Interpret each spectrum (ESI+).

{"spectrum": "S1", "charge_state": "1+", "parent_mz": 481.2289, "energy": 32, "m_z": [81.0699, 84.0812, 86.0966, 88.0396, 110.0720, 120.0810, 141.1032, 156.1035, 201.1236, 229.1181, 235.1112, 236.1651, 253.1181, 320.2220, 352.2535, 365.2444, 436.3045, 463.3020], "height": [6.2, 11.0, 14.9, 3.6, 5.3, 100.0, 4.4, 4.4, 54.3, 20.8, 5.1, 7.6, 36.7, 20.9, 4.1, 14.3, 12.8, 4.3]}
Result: Main product ions: 253.1181 C12H17N2O4+, 201.1236 C9H17N2O3+, 120.0810 C8H10N+. C22H33N4O8+; most likely C22H32N4O8 as [M+H]+. No structure assigned. Likely class: Polypeptides. tR 7.4 min.

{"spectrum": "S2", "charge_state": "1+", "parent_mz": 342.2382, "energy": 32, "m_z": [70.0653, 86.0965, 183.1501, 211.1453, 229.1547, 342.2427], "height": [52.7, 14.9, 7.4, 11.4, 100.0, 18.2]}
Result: Characteristic ions: 86.0965 leucine/isoleucine immonium, 70.0653 pyrrolinium (proline/pyrrolidine immonium). [M+H]+, C17H31N3O4, CCC(C)C(N)C(=O)N1CCCC1C(=O)NC(C(=O)O)C(C)CC, diprotin A [level 2] A positional isomer or stereoisomer could give the same spectrum. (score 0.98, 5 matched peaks). tR 7.4 min.

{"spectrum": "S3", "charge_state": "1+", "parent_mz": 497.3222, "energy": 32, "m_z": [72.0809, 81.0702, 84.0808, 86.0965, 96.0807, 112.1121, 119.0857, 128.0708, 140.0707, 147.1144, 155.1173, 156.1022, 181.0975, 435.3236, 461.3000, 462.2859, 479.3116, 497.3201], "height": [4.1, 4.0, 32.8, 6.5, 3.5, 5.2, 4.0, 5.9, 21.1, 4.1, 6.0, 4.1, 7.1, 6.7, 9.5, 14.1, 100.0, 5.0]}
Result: Main product ions: 479.3116 C26H43N2O6+, 462.2859 C26H40NO6+, 461.3000 C26H41N2O5+, 181.0975 C9H13N2O2+, 140.0707 C7H10NO2+, 84.0808 C5H10N+. Tentative composition C26H45N2O7+. tR 7.4 min.

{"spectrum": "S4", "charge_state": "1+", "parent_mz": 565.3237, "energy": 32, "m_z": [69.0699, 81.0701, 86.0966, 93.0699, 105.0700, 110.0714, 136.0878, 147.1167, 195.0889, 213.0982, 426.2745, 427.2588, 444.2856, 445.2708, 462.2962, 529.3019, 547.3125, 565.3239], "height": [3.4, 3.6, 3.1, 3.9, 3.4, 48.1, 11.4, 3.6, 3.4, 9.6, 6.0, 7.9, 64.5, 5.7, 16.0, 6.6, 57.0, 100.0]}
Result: Peaks explained: 547.3125 C28H43N4O7+, 444.2856 C25H38N3O4+, 110.0714 C5H8N3+. Tentative composition C28H45N4O8+. tR 7.5 min.

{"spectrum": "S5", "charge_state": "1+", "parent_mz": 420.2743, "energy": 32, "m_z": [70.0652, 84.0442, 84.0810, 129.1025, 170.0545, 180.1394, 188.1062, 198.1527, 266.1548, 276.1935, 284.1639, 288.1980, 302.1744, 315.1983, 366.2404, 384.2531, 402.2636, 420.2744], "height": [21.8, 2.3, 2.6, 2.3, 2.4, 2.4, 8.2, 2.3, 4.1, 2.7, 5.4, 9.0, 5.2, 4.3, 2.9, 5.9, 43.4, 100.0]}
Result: Fragment formulas: 402.2636 C24H36NO4+, 188.1062 C12H14NO+, 70.0652 C4H8N+. Composition C24H38NO5+; not identified further. tR 7.4 min.

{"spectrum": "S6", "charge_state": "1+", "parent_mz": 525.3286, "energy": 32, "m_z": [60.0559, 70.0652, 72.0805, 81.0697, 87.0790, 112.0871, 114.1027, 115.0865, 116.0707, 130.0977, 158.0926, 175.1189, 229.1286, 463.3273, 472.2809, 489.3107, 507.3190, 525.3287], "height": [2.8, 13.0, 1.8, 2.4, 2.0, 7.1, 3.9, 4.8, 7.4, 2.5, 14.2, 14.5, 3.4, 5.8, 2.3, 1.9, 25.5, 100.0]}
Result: Assigned ions: 507.3190 C26H43N4O6+, 175.1189 C6H15N4O2+, 158.0926 C6H12N3O2+. C26H45N4O7+; most likely C26H44N4O7 as [M+H]+. No structure assigned. tR 7.4 min.

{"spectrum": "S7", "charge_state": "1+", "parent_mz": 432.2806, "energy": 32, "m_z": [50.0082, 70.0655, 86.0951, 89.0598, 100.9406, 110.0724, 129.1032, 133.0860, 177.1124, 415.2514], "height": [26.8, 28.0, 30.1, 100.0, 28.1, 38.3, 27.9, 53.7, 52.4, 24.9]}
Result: Composition C18H42NO10+; not identified further. Another ion of the same compound would help confirm this. tR 7.4 min.

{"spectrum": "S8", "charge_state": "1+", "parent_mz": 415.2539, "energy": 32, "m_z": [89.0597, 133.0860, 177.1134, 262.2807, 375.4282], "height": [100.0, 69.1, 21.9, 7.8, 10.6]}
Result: Peaks explained: 133.0860 C6H13O3+, 89.0597 C4H9O2+. Nonaethylene glycol, OCCOCCOCCOCCOCCOCCOCCOCCOCCO; C18H38O10, [M+H]+. No standard was run. Likely class: Organooxygen compounds. tR 7.4 min.
Chance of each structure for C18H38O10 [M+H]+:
  0.91 Nonaethylene glycol, OCCOCCOCCOCCOCCOCCOCCOCCOCCO
  0.09 none of these

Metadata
Instrument: Thermo Q Exactive HF-X Orbitrap
Study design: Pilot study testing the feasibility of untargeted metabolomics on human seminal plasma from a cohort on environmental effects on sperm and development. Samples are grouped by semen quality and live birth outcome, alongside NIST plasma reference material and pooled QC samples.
Run type: pooled QC
Run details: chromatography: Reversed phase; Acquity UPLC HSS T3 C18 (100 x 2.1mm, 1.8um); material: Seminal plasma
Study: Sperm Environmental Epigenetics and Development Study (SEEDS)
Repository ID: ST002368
